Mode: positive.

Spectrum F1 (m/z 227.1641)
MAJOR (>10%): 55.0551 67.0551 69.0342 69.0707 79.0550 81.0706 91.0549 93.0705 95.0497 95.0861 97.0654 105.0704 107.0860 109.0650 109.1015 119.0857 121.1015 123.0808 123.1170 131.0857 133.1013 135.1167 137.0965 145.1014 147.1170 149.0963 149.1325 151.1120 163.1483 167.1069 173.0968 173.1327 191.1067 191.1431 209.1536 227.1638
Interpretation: Ion C13H23O3+, likely [M+H]+ of C13H22O3; structure open. Collision energy 27.5.
Peak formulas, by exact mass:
- 55.0551: C4H7+ loss of C9H16O3
- 67.0551: C5H7+ loss of C8H16O3
- 69.0342: C4H5O+ loss of C9H18O2
- 69.0707: C5H9+ loss of C8H14O3
- 79.0550: C6H7+ loss of C7H16O3
- 81.0706: C6H9+ loss of C7H14O3
- 91.0549: C7H7+ loss of C6H16O3
- 93.0705: C7H9+ loss of C6H14O3
- 95.0497: C6H7O+ loss of C7H16O2
- 95.0861: C7H11+ loss of C6H12O3
- 97.0654: C6H9O+ loss of C7H14O2
- 105.0704: C8H9+ loss of C5H14O3
- 107.0860: C8H11+ loss of C5H12O3
- 109.0650: C7H9O+ loss of C6H14O2
- 109.1015: C8H13+ loss of C5H10O3
- 119.0857: C9H11+ loss of C4H12O3
- 121.1015: C9H13+ loss of C4H10O3
- 123.0808: C8H11O+ loss of C5H12O2
- 123.1170: C9H15+ loss of C4H8O3
- 131.0857: C10H11+ loss of C3H12O3
- 133.1013: C10H13+ loss of C3H10O3
- 135.1167: C10H15+ loss of C3H8O3
- 137.0965: C9H13O+ loss of C4H10O2
- 145.1014: C11H13+ loss of C2H10O3
- 147.1170: C11H15+ loss of C2H8O3
- 149.0963: C10H13O+ loss of C3H10O2
- 149.1325: C11H17+ loss of C2H6O3
- 151.1120: C10H15O+ loss of C3H8O2
- 163.1483: C12H19+ loss of CH2O2 + H2O
- 167.1069: C10H15O2+ loss of C3H8O
- 173.1327: C13H17+ loss of 3 H2O
- 191.1431: C13H19O+ loss of 2 H2O
- 209.1536: C13H21O2+ loss of H2O
- 227.1638: precursor

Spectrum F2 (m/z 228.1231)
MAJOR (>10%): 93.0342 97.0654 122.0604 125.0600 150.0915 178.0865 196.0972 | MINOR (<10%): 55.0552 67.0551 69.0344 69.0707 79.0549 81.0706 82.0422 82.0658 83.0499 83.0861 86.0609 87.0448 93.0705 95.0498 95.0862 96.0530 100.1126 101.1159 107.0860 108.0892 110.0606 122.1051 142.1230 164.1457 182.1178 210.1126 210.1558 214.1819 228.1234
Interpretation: Ion C11H18NO4+, likely [M+H]+ of C11H17NO4; structure open. Collision energy 27.5.
Peak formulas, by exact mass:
- 55.0552: C4H7+ loss of C7H11NO4
- 67.0551: C5H7+ loss of C6H11NO4
- 86.0609: C4H8NO+ loss of C7H10O3
- 87.0448: C4H7O2+ loss of C7H11NO2
- 93.0342: C6H5O+ loss of C5H13NO3
- 95.0498: C6H7O+ loss of C5H11NO3
- 97.0654: C6H9O+ loss of C5H9NO3
- 100.1126: C6H14N+ loss of C5H4O4
- 110.0606: C6H8NO+ loss of C5H10O3
- 122.0604: C7H8NO+ loss of C4H10O3
- 125.0600: C7H9O2+ loss of C4H9NO2
- 142.1230: C8H16NO+ loss of C3H2O3
- 150.0915: C9H12NO+ loss of C2H6O3
- 178.0865: C10H12NO2+ loss of CH6O2
- 182.1178: C10H16NO2+ loss of CH2O2
- 196.0972: C10H14NO3+ loss of CH4O
- 210.1126: C11H16NO3+ loss of H2O
- 228.1234: precursor

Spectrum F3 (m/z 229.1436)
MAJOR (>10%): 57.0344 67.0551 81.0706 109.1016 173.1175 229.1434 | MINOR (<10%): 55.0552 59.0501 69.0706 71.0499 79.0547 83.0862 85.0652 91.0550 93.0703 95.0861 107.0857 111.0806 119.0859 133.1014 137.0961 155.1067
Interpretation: Ion C12H21O4+, likely [M+H]+ of C12H20O4; structure open. Collision energy 27.5.
Peak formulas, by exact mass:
- 55.0552: C4H7+ loss of C8H14O4
- 57.0344: C3H5O+ loss of C9H16O3
- 59.0501: C3H7O+ loss of C9H14O3
- 67.0551: C5H7+ loss of C7H14O4
- 81.0706: C6H9+ loss of C6H12O4
- 83.0862: C6H11+ loss of C6H10O4
- 91.0550: C7H7+ loss of C5H14O4
- 93.0703: C7H9+ loss of C5H12O4
- 95.0861: C7H11+ loss of C5H10O4
- 109.1016: C8H13+ loss of C4H8O4
- 119.0859: C9H11+ loss of C3H10O4
- 137.0961: C9H13O+ loss of C3H8O3
- 155.1067: C9H15O2+ loss of C3H6O2
- 173.1175: C9H17O3+ loss of C3H4O
- 229.1434: precursor

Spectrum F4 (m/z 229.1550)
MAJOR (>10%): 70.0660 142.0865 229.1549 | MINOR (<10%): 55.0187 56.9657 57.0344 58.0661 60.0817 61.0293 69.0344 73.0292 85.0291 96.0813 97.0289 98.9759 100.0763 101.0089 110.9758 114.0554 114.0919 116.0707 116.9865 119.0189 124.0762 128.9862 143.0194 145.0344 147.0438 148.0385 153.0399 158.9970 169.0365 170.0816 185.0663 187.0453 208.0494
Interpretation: Composition C11H21N2O3+; not identified further. Collision energy 27.5.
Peak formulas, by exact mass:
- 57.0344: C3H5O+ loss of C8H16N2O2
- 58.0661: C3H8N+ loss of C8H13NO3
- 60.0817: C3H10N+ loss of C8H11NO3
- 61.0293: C2H5O2+ loss of C9H16N2O
- 69.0344: C4H5O+ loss of C7H16N2O2
- 70.0660: C4H8N+ loss of C7H13NO3
- 73.0292: C3H5O2+ loss of C8H16N2O
- 85.0291: C4H5O2+ loss of C7H16N2O
- 96.0813: C6H10N+ loss of C5H11NO3
- 97.0289: C5H5O2+ loss of C6H16N2O
- 100.0763: C5H10NO+ loss of C6H11NO2
- 114.0554: C5H8NO2+ loss of C6H13NO
- 114.0919: C6H12NO+ loss of C5H9NO2
- 116.0707: C5H10NO2+ loss of C6H11NO
- 124.0762: C7H10NO+ loss of C4H11NO2
- 142.0865: C7H12NO2+ loss of C4H9NO
- 170.0816: C8H12NO3+ loss of C3H9N
- 229.1549: precursor
Candidates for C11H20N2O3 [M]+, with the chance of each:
- 0.30 Tmap, CC(C(=O)N1CCCC1C(=O)[O-])[N+](C)(C)C
- 0.70 none of these

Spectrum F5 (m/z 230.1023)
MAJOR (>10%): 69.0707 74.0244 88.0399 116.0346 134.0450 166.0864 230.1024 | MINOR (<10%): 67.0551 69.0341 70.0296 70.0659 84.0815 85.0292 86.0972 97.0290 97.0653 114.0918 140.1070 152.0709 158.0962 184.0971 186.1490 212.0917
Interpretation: Ion C10H16NO5+, likely [M+H]+ of C10H15NO5; structure open. Likely class: Carboxylic acids and derivatives. Collision energy 27.5.
Peak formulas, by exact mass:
- 69.0707: C5H9+ loss of C5H7NO5
- 74.0244: C2H4NO2+ loss of C8H12O3
- 88.0399: C3H6NO2+ loss of C7H10O3
- 97.0653: C6H9O+ loss of C4H7NO4
- 116.0346: C4H6NO3+ loss of C6H10O2
- 134.0450: C4H8NO4+ loss of C6H8O
- 166.0864: C9H12NO2+ loss of CH2O2 + H2O
- 184.0971: C9H14NO3+ loss of CH2O2
- 212.0917: C10H14NO4+ loss of H2O
- 230.1024: precursor
Candidates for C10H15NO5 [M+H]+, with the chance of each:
- 0.12 2-(cyclopentanecarbonylamino)butanedioic acid, O=C(O)CC(NC(=O)C1CCCC1)C(=O)O
- 0.11 CCCC=CC(=O)NC(CC(=O)O)C(=O)O (in silico)
- 0.77 none of these

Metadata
Species named by the depositors: Melia azedarach
MS platform: Q Exactive
Dataset: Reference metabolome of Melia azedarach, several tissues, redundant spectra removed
